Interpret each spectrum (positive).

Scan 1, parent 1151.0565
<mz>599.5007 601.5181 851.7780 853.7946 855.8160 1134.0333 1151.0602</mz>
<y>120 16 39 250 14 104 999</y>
<label>"" "" "C56H101NO4+•" "C56H103NO4+•" "C57H107O4+" "" "precursor"</label>
Which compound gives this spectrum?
Ion formula C75H140NO6+; adduct and structure open. Likely class: Glycerolipids. Eluted at 775 s.

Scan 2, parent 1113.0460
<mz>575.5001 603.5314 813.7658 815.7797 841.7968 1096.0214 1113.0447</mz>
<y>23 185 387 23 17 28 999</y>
<label>"" "" "C54H101O4+" "" "C56H105O4+" "C72H135O6+ (loss of NH3)" "precursor"</label>
What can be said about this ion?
Likely formula C72H134O6 ([M+NH4]+, ion C72H138NO6+). Likely class: Glycerolipids. Eluted at 776 s.

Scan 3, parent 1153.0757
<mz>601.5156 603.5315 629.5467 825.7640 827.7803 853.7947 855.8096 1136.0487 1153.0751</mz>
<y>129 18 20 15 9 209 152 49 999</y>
<label>"" "" "" "" "C55H103O4+" "C56H103NO4+•" "C56H105NO4+•" "" "precursor"</label>
Which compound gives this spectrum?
Ion formula C75H142NO6+; adduct and structure open. Likely class: Glycerolipids. Eluted at 794 s.

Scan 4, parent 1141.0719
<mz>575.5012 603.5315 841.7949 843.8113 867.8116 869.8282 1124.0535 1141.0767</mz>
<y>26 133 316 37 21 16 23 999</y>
<label>"" "" "C55H103NO4+•" "C56H107O4+" "C58H107O4+" "C58H109O4+" "C74H139O6+ (loss of NH3)" "precursor"</label>
Best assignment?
Ion formula C74H142NO6+; adduct and structure open. Likely class: Glycerolipids. Eluted at 815 s.

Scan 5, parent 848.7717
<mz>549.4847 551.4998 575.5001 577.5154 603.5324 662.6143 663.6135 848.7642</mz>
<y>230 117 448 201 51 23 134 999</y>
<label>"C35H65O4+" "" "C37H67O4+" "" "C39H71O4+" "" "" "precursor"</label>
Identity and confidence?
The ion is best explained as C53H102NO6+. Eluted at 935 s.

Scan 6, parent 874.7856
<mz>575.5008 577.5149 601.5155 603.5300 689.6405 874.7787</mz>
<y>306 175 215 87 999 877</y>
<label>"C37H67O4+" "" "C39H69O4+" "" "C45H85O4+" "precursor"</label>
Which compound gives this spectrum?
triacylglycerol; TG 52:3; C55H100O6; [M+NH4]+. Eluted at 951 s.

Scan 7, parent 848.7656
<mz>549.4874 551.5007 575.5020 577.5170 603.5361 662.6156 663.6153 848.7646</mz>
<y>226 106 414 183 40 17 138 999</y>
<label>"C35H65O4+" "C35H67O4+" "C37H67O4+" "C37H69O4+" "C39H71O4+" "" "" "precursor"</label>
Annotation?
Ion formula C53H102NO6+; adduct and structure open. Likely class: Glycerolipids. Eluted at 967 s.

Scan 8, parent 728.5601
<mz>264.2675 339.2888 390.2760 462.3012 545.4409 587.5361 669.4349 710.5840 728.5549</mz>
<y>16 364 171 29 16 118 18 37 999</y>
<label>"C18H34N+" "C21H39O3+" "C20H41NO4P+" "C23H45NO6P+" "" "" "" "" "precursor"</label>
Identity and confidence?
Lipid PE O-36:3 (C41H78NO7P, [M+H]+); chains and positions are not fixed. Eluted at 991 s.

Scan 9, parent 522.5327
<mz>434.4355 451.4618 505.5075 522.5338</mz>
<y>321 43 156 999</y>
<label>"C29H56NO+ (loss of C4H12N2)" "C29H59N2O+ (loss of C4H9N)" "C33H65N2O+ (loss of NH3)" "precursor"</label>
What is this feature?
Level 4: C33H67N3O | [M+H]+. Eluted at 998 s.

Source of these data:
Organism: Mus musculus
Study design: Male mice of three strains (BKS, BL6, BTBR) with wild-type or db/+ or ob/+ genotypes were fed a control diet or a 54% lard high-fat diet for about 32 weeks. Lipidomics of sciatic nerve was used to find lipid changes linked to diet-induced peripheral neuropathy.
Sample: time: 36 weeks of age; strain: BKS (C57BLKS/J); material: sciatic nerve; method: QTOF positive mode; treatment: high-fat diet (54% kcal lard); genotype: db/+ heterozygote
Title: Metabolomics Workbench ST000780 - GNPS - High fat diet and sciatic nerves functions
Tags: Metabolomics Workbench, ST000780, MS analysis
Accession: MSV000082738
